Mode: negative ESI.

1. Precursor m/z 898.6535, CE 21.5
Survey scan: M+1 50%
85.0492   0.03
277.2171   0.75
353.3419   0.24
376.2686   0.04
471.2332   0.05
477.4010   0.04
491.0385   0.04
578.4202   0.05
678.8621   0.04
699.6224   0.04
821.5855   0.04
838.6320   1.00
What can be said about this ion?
Level 3: PC 18:3_23:0 | C49H92NO8P | [M+HCOO]-. Retention time: 19.5 min.
Peaks: m/z 277.2171 C18H29O2-; m/z 353.3419 C23H45O2-; m/z 578.4202 C30H61NO7P-; m/z 838.6320 C48H89NO8P- loss of C2H4O2

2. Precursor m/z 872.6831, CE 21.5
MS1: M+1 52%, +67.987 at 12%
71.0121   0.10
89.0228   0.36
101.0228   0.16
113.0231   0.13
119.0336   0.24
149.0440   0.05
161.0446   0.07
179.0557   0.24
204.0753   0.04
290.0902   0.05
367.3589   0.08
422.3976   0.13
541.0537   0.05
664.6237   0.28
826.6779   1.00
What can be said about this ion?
The ion is C49H94NO11-. Retention time: 19.9 min.
Peaks: m/z 161.0446 C6H9O5-; m/z 179.0557 C6H11O6-; m/z 664.6237 C42H82NO4-; m/z 826.6779 C48H92NO9- loss of CH2O2

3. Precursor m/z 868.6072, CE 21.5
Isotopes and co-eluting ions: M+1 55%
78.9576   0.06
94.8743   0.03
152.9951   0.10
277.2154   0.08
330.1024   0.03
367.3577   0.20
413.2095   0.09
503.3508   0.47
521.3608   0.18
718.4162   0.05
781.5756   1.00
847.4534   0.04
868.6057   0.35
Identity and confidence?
Likely formula C48H88NO10P ([M-H]-, ion C48H87NO10P-). Class: Glycerophospholipids. Retention time: 19.5 min.
Peaks: m/z 152.9951 C3H6O5P-; m/z 367.3577 C24H47O2-; m/z 413.2095 C21H34O6P-; m/z 503.3508 C27H52O6P-; m/z 521.3608 C27H54O7P-; m/z 781.5756 C45H82O8P- loss of C3H5NO2; m/z 868.6057 precursor

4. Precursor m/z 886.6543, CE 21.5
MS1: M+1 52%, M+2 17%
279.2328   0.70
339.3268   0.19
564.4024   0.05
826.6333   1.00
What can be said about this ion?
phosphatidylcholine; PC 18:2_22:0; C48H92NO8P; [M+HCOO]-. Chain lengths come from the fragments; sn-positions and double-bond positions are open. Retention time: 19.8 min.
Peaks: m/z 279.2328 C18H31O2-; m/z 339.3268 C22H43O2-; m/z 564.4024 C29H59NO7P-; m/z 826.6333 C47H89NO8P- loss of C2H4O2

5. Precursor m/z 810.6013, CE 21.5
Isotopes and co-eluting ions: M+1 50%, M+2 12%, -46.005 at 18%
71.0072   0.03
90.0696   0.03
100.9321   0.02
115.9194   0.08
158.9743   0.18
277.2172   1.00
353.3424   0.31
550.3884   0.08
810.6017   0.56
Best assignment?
Lipid: PE 18:3_23:0 (C46H86NO8P, [M-H]-). Retention time: 20.1 min.
Peaks: m/z 277.2172 C18H29O2-; m/z 353.3424 C23H45O2-; m/z 550.3884 C28H57NO7P-; m/z 810.6017 precursor

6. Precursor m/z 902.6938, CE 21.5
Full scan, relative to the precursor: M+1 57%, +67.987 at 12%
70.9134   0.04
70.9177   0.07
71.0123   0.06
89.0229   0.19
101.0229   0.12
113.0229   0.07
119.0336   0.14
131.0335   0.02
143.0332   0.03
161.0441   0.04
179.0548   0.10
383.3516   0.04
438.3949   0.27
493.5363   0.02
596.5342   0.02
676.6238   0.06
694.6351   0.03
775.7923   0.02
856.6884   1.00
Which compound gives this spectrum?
The ion is C50H96NO12-. Class: Sphingolipids. Retention time: 20.0 min.
Peaks: m/z 383.3516 C24H47O3-; m/z 438.3949 C27H52NO3-; m/z 676.6238 C43H82NO4-; m/z 856.6884 C49H94NO10- loss of CH2O2

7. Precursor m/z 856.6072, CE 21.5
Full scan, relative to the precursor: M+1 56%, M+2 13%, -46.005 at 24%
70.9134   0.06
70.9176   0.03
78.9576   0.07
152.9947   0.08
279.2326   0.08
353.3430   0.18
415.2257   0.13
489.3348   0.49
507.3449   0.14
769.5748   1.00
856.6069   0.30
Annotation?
The ion is C47H87NO10P-. Class: Glycerophospholipids. Retention time: 19.7 min.
Peaks: m/z 152.9947 C3H6O5P-; m/z 279.2326 C18H31O2-; m/z 353.3430 C23H45O2-; m/z 415.2257 C21H36O6P-; m/z 489.3348 C26H50O6P-; m/z 507.3449 C26H52O7P-; m/z 769.5748 C44H82O8P- loss of C3H5NO2; m/z 856.6069 precursor

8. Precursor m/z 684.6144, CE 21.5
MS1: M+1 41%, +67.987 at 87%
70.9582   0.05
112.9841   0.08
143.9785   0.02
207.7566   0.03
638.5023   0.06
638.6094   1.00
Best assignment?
The ion is C41H82NO6-. Class: Sphingolipids. Retention time: 20.2 min.
Peaks: m/z 638.6094 C40H80NO4- loss of CH2O2

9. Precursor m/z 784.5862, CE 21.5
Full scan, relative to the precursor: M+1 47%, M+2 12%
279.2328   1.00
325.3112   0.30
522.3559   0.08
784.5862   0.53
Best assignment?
[M-H]- of PE 18:2_21:0, C44H84NO8P (rule-based lipid annotation). Retention time: 19.2 min.
Peaks: m/z 279.2328 C18H31O2-; m/z 325.3112 C21H41O2-; m/z 522.3559 C26H53NO7P-; m/z 784.5862 precursor

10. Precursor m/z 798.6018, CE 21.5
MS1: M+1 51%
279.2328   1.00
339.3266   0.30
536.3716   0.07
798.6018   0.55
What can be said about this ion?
[M-H]- of PE 18:2_22:0, C45H86NO8P (rule-based lipid annotation). Chain lengths come from the fragments; sn-positions and double-bond positions are open. Retention time: 20.3 min.
Peaks: m/z 279.2328 C18H31O2-; m/z 339.3266 C22H43O2-; m/z 536.3716 C27H55NO7P-; m/z 798.6018 precursor

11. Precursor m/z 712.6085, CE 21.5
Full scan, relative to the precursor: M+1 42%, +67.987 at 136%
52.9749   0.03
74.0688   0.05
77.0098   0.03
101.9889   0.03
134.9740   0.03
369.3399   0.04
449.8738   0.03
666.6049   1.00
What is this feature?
The ion is C42H82NO7-. Class: Sphingolipids. Retention time: 19.5 min.
Peaks: m/z 666.6049 C41H80NO5- loss of CH2O2

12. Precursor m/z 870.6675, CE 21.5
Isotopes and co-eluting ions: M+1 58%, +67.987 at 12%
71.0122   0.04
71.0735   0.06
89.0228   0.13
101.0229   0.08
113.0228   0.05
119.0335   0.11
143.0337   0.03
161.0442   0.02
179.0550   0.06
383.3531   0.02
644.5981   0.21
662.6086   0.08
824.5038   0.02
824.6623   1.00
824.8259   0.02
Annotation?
The ion is C49H92NO11-. Class: Sphingolipids. Retention time: 20.2 min.
Peaks: m/z 179.0550 C6H11O6-; m/z 644.5981 C42H78NO3-; m/z 662.6086 C42H80NO4-; m/z 824.6623 C48H90NO9- loss of CH2O2

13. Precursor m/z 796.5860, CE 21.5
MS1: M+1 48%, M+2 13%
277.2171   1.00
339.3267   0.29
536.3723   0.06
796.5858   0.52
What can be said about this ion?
phosphatidylethanolamine; PE 18:3_22:0; C45H84NO8P; [M-H]-. Double-bond positions are not determined. Retention time: 18.9 min.
Peaks: m/z 277.2171 C18H29O2-; m/z 339.3267 C22H43O2-; m/z 536.3723 C27H55NO7P-; m/z 796.5858 precursor

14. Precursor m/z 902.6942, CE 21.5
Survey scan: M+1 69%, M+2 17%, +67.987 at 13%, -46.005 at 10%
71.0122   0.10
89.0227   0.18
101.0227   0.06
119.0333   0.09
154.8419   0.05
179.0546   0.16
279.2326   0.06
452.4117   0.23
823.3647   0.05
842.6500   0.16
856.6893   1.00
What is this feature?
The ion is C50H96NO12-. Retention time: 20.4 min.
Peaks: m/z 279.2326 C18H31O2-; m/z 452.4117 C28H54NO3-; m/z 842.6500 C48H90O11-•; m/z 856.6893 C49H94NO10- loss of CH2O2

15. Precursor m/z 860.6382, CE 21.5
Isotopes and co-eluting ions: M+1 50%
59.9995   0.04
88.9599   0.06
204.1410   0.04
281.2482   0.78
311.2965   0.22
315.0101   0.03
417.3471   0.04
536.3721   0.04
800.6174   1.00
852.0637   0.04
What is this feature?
PC 18:1_20:0, C46H90NO8P, [M+HCOO]-; phosphatidylcholine by its class-specific fragments. Double-bond positions are not determined. Retention time: 19.0 min.
Peaks: m/z 281.2482 C18H33O2-; m/z 536.3721 C27H55NO7P-; m/z 800.6174 C45H87NO8P- loss of C2H4O2

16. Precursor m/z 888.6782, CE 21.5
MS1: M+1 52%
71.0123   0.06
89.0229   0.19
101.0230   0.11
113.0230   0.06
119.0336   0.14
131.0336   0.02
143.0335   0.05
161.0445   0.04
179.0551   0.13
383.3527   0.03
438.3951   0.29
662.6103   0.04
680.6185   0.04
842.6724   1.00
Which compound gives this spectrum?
The ion is C49H94NO12-. Class: Sphingolipids. Retention time: 19.3 min.
Peaks: m/z 161.0445 C6H9O5-; m/z 179.0551 C6H11O6-; m/z 438.3951 C27H52NO3-; m/z 662.6103 C42H80NO4-; m/z 842.6724 C48H92NO10- loss of CH2O2

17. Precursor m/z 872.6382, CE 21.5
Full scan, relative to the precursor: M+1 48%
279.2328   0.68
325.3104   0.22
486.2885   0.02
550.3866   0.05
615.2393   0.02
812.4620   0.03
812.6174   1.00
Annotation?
PC 18:2_21:0, C47H90NO8P, [M+HCOO]-; phosphatidylcholine by its class-specific fragments. Retention time: 18.7 min.
Peaks: m/z 279.2328 C18H31O2-; m/z 325.3104 C21H41O2-; m/z 550.3866 C28H57NO7P-; m/z 812.6174 C46H87NO8P- loss of C2H4O2

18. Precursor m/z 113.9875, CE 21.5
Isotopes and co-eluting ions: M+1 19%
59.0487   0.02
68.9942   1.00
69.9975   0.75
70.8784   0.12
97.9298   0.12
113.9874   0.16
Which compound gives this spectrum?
Not annotated. Retention time: 19.1 min.

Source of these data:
Organism: Solanum lycopersicum
Instrument: Thermo Q Exactive Plus Orbitrap
Strain: Moneymaker
Material: roots
Method: C30 reversed phase, negative mode
Extract: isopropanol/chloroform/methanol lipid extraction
Treatment: hypoxia (48 h waterlogging)
This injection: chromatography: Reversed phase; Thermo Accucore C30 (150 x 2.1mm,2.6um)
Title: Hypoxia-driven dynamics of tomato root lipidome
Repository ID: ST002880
